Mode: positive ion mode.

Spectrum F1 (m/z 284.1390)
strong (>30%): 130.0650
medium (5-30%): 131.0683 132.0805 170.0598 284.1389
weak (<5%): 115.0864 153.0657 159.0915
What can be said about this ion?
Putatively cyclo(L-Trp-L-Pro) (C16H17N3O2, [M+H]+): O=C1NC(Cc2c[nH]c3ccccc23)C(=O)N2CCCC12. RT = 180 s.
Annotated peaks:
115.0864 C5H11N2O+
130.0650 C9H8N+ indolylmethyl (quinolinium)
132.0805 C9H10N+ (*Cc1c[nH]c2ccccc12)
153.0657 C7H9N2O2+ (*C1NC(=O)C2CCCN2C1=O)
159.0915 C10H11N2+ tryptophan immonium
170.0598 C11H8NO+
284.1389 C16H18N3O2+ (precursor)

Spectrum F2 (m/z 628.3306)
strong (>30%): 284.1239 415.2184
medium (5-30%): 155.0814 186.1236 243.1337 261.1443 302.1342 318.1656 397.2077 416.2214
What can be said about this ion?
Likely formula C27H45N7O10 ([M+H]+, ion C27H46N7O10+). RT = 140 s.
Chance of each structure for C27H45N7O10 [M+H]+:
CCC(C)C(NC(=O)C(CCC(=O)O)NC(=O)CNC(=O)C1CCCN1C(=O)C(NC(=O)C(N)CC(N)=O)C(C)C)C(=O)O (in silico): 0.08
CC(C)CC(NC(=O)C(CCC(=O)O)NC(=O)CNC(=O)C1CCCN1C(=O)C(NC(=O)C(N)CC(N)=O)C(C)C)C(=O)O (in silico): 0.03
not listed: 0.89
Annotated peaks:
155.0814 C7H11N2O2+
186.1236 C8H16N3O2+
243.1337 C11H19N2O4+
261.1443 C11H21N2O5+
302.1342 C12H20N3O6+
415.2184 C18H31N4O7+

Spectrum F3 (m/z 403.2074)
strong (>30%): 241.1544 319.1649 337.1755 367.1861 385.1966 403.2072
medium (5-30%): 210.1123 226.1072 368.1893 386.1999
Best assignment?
Likely formula C18H30N2O8 ([M+H]+, ion C18H31N2O8+). RT = 162 s.
Annotated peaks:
210.1123 C11H16NO3+
226.1072 C11H16NO4+
241.1544 C12H21N2O3+
319.1649 C17H23N2O4+ loss of CH8O4
337.1755 C17H25N2O5+ loss of CH6O3
367.1861 C18H27N2O6+ loss of 2 H2O
385.1966 C18H29N2O7+ loss of H2O
403.2072 C18H31N2O8+ (precursor)

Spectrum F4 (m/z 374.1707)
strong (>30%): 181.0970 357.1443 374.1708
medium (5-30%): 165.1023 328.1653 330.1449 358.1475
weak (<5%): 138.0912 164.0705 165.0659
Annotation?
Composition C19H24N3O5+; not identified further. RT = 225 s.
Annotated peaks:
138.0912 C8H12NO+
165.0659 C8H9N2O2+
165.1023 C9H13N2O+
181.0970 C9H13N2O2+
328.1653 C18H22N3O3+ loss of CH2O2
330.1449 C17H20N3O4+ loss of C2H4O
357.1443 C19H21N2O5+ loss of NH3
374.1708 C19H24N3O5+ (precursor)

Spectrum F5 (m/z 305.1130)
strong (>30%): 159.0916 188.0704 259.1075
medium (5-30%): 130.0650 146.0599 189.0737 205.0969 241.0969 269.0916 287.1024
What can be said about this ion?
[M+H]+, C15H16N2O5, O=C(O)CCC(=O)NC(Cc1c[nH]c2ccccc12)C(=O)O, 2-(3-carboxypropanoylamino)-3-indol-3-ylpropanoic acid [level 2]. RT = 178 s.
Annotated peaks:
130.0650 C9H8N+ indolylmethyl (quinolinium)
146.0599 C9H8NO+
159.0916 C10H11N2+ tryptophan immonium
188.0704 C11H10NO2+ (*C(Cc1c[nH]c2ccccc12)C(=O)O)
205.0969 C11H13N2O2+ (*NC(Cc1c[nH]c2ccccc12)C(=O)O)
241.0969 C14H13N2O2+ loss of CH2O2 + H2O
259.1075 C14H15N2O3+ loss of CH2O2
269.0916 C15H13N2O3+ loss of 2 H2O
287.1024 C15H15N2O4+ loss of H2O

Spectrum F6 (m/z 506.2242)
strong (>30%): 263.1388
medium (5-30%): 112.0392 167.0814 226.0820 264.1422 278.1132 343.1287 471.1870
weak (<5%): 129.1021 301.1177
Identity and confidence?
Likely formula C23H31N5O8 ([M+H]+, ion C23H32N5O8+). RT = 167 s.
Chance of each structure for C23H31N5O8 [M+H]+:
CC(=O)NC(CO)C(=O)NC(CC(N)=O)C(=O)N1CCCC1C(=O)NC(Cc1ccccc1)C(=O)O (in silico): 0.16
not listed: 0.84
Annotated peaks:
112.0392 C5H6NO2+
129.1021 C6H13N2O+
167.0814 C8H11N2O2+
226.0820 C9H12N3O4+
263.1388 C14H19N2O3+
278.1132 C13H16N3O4+
343.1287 C18H19N2O5+
471.1870 C23H27N4O7+ loss of H2O + NH3

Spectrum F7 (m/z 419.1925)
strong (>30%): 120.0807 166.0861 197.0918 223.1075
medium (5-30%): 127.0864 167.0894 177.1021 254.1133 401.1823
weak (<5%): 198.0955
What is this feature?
Likely formula C20H26N4O6 ([M+H]+, ion C20H27N4O6+). RT = 177 s.
Annotated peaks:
120.0807 C8H10N+
127.0864 C6H11N2O+
166.0861 C9H12NO2+
177.1021 C10H13N2O+
197.0918 C9H13N2O3+
223.1075 C11H15N2O3+
254.1133 C11H16N3O4+
401.1823 C20H25N4O5+ loss of H2O

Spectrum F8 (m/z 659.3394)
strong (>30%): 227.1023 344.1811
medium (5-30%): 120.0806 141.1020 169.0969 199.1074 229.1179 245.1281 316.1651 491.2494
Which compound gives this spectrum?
Likely formula C32H46N6O9 ([M+H]+, ion C32H47N6O9+). RT = 188 s.
Chance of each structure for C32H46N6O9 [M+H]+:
CC(N)C(=O)N1CCCC1C(=O)NC(Cc1ccccc1)C(=O)N1CCCC1C(=O)NC(CCC(=O)O)C(=O)NC(C(=O)O)C(C)C (in silico): 0.23
not listed: 0.77
Annotated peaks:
120.0806 C8H10N+
141.1020 C7H13N2O+
169.0969 C8H13N2O2+
199.1074 C9H15N2O3+
227.1023 C10H15N2O4+
229.1179 C10H17N2O4+
245.1281 C14H17N2O2+
316.1651 C17H22N3O3+
344.1811 C15H26N3O6+
491.2494 C24H35N4O7+

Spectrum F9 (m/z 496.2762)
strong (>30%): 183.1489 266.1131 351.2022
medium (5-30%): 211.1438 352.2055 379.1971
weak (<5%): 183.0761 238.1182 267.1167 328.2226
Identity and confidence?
Likely formula C23H37N5O7 ([M+H]+, ion C23H38N5O7+). RT = 169 s.
Chance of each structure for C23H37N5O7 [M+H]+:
CCC(C)C(NC(=O)C1CCCN1C(=O)CNC(=O)C1CCC(=O)N1)C(=O)NC(C(=O)O)C(C)C (in silico): 0.15
CC(C)CC(NC(=O)C1CCCN1C(=O)CNC(=O)C1CCC(=O)N1)C(=O)NC(C(=O)O)C(C)C (in silico): 0.04
not listed: 0.81
Annotated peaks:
183.1489 C10H19N2O+
211.1438 C11H19N2O2+
238.1182 C11H16N3O3+
266.1131 C12H16N3O4+
328.2226 C16H30N3O4+
351.2022 C17H27N4O4+
379.1971 C18H27N4O5+

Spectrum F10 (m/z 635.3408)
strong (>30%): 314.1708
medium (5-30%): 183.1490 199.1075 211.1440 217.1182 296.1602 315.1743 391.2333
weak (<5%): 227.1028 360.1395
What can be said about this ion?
Likely formula C30H46N6O9 ([M+H]+, ion C30H47N6O9+). Likely class: Polypeptides. RT = 161 s.
Chance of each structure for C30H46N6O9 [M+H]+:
CC(C)CC(NC(=O)C1CCCN1C(=O)C1CCC(=O)N1)C(=O)N1CCCC1C(=O)N1CCCC1C(=O)NC(C(=O)O)C(C)O (in silico): 0.13
CCC(C)C(NC(=O)C1CCCN1C(=O)C1CCC(=O)N1)C(=O)N1CCCC1C(=O)N1CCCC1C(=O)NC(C(=O)O)C(C)O (in silico): 0.03
not listed: 0.84
Annotated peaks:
183.1490 C10H19N2O+
199.1075 C9H15N2O3+
211.1440 C11H19N2O2+
217.1182 C9H17N2O4+
296.1602 C14H22N3O4+
314.1708 C14H24N3O5+
360.1395 C14H22N3O8+

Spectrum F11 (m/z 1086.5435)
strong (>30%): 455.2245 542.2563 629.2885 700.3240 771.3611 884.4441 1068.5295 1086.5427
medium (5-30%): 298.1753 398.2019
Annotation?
Unknown. RT = 155 s

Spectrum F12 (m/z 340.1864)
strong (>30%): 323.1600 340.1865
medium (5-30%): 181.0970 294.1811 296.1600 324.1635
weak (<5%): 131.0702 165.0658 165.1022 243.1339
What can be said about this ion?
Likely formula C16H25N3O5 ([M+H]+, ion C16H26N3O5+). RT = 216 s.
Annotated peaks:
165.0658 C8H9N2O2+
181.0970 C9H13N2O2+
294.1811 C15H24N3O3+ loss of CH2O2
296.1600 C14H22N3O4+ loss of C2H4O
323.1600 C16H23N2O5+ loss of NH3
340.1865 C16H26N3O5+ (precursor)

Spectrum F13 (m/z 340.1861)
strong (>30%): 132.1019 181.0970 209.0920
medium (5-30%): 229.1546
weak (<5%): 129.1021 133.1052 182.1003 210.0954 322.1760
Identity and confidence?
Likely formula C16H25N3O5 ([M+H]+, ion C16H26N3O5+). RT = 139 s.
Chance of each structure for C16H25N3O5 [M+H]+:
CCC(C)C(NC(=O)C1CCCN1C(=O)C1CCC(=O)N1)C(=O)O (in silico): 0.07
CC(C)CC(NC(=O)C1CCCN1C(=O)C1CCC(=O)N1)C(=O)O (in silico): 0.04
not listed: 0.89
Annotated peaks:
132.1019 C6H14NO2+
181.0970 C9H13N2O2+
209.0920 C10H13N2O3+
229.1546 C11H21N2O3+

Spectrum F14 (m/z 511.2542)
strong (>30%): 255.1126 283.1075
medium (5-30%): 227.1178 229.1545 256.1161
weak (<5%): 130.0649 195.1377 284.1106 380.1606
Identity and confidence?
Likely formula C27H34N4O6 ([M+H]+, ion C27H35N4O6+). RT = 268 s.
Annotated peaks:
227.1178 C14H15N2O+
229.1545 C11H21N2O3+
255.1126 C15H15N2O2+
283.1075 C16H15N2O3+

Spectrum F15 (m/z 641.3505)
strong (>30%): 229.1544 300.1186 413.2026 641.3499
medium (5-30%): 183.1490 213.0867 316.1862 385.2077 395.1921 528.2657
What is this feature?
Likely formula C29H48N6O10 ([M+H]+, ion C29H49N6O10+). RT = 171 s.
Annotated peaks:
183.1490 C10H19N2O+
213.0867 C9H13N2O4+
229.1544 C11H21N2O3+
300.1186 C12H18N3O6+
316.1862 C14H26N3O5+
413.2026 C18H29N4O7+
528.2657 C23H38N5O9+
641.3499 C29H49N6O10+ (precursor)

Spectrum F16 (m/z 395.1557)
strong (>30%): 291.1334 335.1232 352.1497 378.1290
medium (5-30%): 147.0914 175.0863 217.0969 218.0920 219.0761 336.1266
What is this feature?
Composition C17H23N4O7+; not identified further. RT = 164 s.
Annotated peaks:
147.0914 C9H11N2+
175.0863 C10H11N2O+
217.0969 C12H13N2O2+
218.0920 C11H12N3O2+
219.0761 C11H11N2O3+
291.1334 C15H19N2O4+
335.1232 C16H19N2O6+ loss of CH4N2O
352.1497 C16H22N3O6+ loss of HNCO
378.1290 C17H20N3O7+ loss of NH3

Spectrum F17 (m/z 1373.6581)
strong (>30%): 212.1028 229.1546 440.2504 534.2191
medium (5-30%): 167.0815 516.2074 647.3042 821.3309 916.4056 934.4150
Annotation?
No annotation. RT = 222 s

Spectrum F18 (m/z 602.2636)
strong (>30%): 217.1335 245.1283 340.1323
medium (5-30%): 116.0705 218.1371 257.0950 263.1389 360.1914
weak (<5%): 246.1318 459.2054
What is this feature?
Likely formula C29H39N5O7S ([M+H]+, ion C29H40N5O7S+). RT = 229 s.
Chance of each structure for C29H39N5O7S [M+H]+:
CSCCC(NC(=O)C1CCC(=O)N1)C(=O)N1CCCC1C(=O)NC(Cc1ccccc1)C(=O)N1CCCC1C(=O)O (in silico): 0.22
not listed: 0.78
Annotated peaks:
116.0705 C5H10NO2+
217.1335 C13H17N2O+
245.1283 C14H17N2O2+
263.1389 C14H19N2O3+
340.1323 C15H22N3O4S+
459.2054 C23H31N4O4S+

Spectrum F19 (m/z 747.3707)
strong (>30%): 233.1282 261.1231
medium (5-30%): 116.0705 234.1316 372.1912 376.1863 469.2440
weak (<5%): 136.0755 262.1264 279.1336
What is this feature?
Likely formula C39H50N6O9 ([M+H]+, ion C39H51N6O9+). Likely class: Polypeptides. RT = 255 s.
Annotated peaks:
116.0705 C5H10NO2+
233.1282 C13H17N2O2+
261.1231 C14H17N2O3+
279.1336 C14H19N2O4+
372.1912 C20H26N3O4+
376.1863 C19H26N3O5+

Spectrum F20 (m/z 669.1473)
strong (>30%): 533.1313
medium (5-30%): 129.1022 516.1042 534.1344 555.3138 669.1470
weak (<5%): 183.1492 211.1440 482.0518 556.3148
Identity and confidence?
Unassigned. RT = 153 s

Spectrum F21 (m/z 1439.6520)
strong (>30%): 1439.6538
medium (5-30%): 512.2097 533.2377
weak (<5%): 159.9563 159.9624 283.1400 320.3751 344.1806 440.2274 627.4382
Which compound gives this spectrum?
Unknown. RT = 192 s

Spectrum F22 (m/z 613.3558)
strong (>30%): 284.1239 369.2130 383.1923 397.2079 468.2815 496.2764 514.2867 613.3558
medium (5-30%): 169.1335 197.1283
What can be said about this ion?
Likely formula C28H48N6O9 ([M+H]+, ion C28H49N6O9+). RT = 155 s.
Annotated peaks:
169.1335 C9H17N2O+
197.1283 C10H17N2O2+
284.1239 C12H18N3O5+
383.1923 C17H27N4O6+
397.2079 C18H29N4O6+
468.2815 C22H38N5O6+
496.2764 C23H38N5O7+
514.2867 C23H40N5O8+ loss of C5H9NO
613.3558 C28H49N6O9+ (precursor)

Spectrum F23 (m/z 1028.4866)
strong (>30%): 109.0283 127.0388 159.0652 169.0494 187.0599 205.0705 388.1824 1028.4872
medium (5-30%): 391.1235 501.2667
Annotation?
Unknown. RT = 165 s

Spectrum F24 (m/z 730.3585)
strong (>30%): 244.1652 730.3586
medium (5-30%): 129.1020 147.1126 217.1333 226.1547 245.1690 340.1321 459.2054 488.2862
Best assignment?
Likely formula C35H51N7O8S ([M+H]+, ion C35H52N7O8S+). RT = 183 s.
Chance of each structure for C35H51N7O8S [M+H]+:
CSCCC(NC(=O)C1CCC(=O)N1)C(=O)N1CCCC1C(=O)NC(Cc1ccccc1)C(=O)N1CCCC1C(=O)NC(CCCCN)C(=O)O (in silico): 0.23
not listed: 0.77
Annotated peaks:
129.1020 C6H13N2O+
147.1126 C6H15N2O2+
217.1333 C13H17N2O+
226.1547 C11H20N3O2+
244.1652 C11H22N3O3+
730.3586 C35H52N7O8S+ (precursor)

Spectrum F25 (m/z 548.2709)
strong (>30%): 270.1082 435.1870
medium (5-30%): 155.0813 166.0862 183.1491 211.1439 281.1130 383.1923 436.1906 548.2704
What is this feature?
Likely formula C26H37N5O8 ([M+H]+, ion C26H38N5O8+). RT = 168 s.
Annotated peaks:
155.0813 C7H11N2O2+
166.0862 C9H12NO2+
183.1491 C10H19N2O+
211.1439 C11H19N2O2+
270.1082 C11H16N3O5+
281.1130 C13H17N2O5+
383.1923 C17H27N4O6+
435.1870 C20H27N4O7+
548.2704 C26H38N5O8+ (precursor)

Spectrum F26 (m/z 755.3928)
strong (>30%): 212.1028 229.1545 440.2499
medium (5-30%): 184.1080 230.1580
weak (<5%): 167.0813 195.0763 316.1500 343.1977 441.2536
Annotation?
Likely formula C33H54N8O12 ([M+H]+, ion C33H55N8O12+). RT = 173 s.
Annotated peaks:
167.0813 C8H11N2O2+
184.1080 C8H14N3O2+
195.0763 C9H11N2O3+
212.1028 C9H14N3O3+
229.1545 C11H21N2O3+

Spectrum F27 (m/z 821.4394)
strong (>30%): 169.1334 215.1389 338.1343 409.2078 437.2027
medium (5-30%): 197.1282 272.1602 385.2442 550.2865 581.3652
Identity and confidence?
Likely formula C38H60N8O12 ([M+H]+, ion C38H61N8O12+). RT = 208 s.
Chance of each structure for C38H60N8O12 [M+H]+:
CC(C)CC(NC(=O)C(NC(=O)C1CCCN1C(=O)C(CCC(=O)O)NC(=O)C1CCC(=O)N1)C(C)C)C(=O)NCC(=O)N1CCCC1C(=O)NC(C(=O)O)C(C)C (in silico): 0.20
not listed: 0.80
Annotated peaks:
169.1334 C9H17N2O+
197.1282 C10H17N2O2+
215.1389 C10H19N2O3+
272.1602 C12H22N3O4+

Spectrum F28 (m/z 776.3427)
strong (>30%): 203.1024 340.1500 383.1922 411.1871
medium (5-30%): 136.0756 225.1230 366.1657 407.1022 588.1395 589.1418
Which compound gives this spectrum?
Likely formula C35H49N7O13 ([M+H]+, ion C35H50N7O13+). RT = 172 s.
Chance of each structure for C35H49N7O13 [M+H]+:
CC(C)CC(NC(=O)C1CCC(=O)N1)C(=O)NC(CC(=O)O)C(=O)NC(C)C(=O)NC(Cc1ccc(O)cc1)C(=O)N1CCCC1C(=O)NC(CO)C(=O)O (in silico): 0.10
not listed: 0.90
Annotated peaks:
136.0756 C8H10NO+
203.1024 C8H15N2O4+
225.1230 C11H17N2O3+
589.1418 C25H25N4O13+

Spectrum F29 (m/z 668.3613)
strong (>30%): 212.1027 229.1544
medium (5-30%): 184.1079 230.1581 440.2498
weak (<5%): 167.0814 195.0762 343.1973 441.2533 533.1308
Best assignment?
Likely formula C30H49N7O10 ([M+H]+, ion C30H50N7O10+). RT = 176 s.
Annotated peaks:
184.1079 C8H14N3O2+
195.0762 C9H11N2O3+
212.1027 C9H14N3O3+
229.1544 C11H21N2O3+

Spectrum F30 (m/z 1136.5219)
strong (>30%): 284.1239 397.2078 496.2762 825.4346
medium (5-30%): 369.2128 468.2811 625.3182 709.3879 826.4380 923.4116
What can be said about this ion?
Not annotated. RT = 198 s

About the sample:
Sample origin: Streptomyces sp.
MS platform: Q Exactive
Extract: methanol
Time: 14 days
Material: culture extract
Method: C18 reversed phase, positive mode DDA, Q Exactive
Medium: ISP-2 agar
Data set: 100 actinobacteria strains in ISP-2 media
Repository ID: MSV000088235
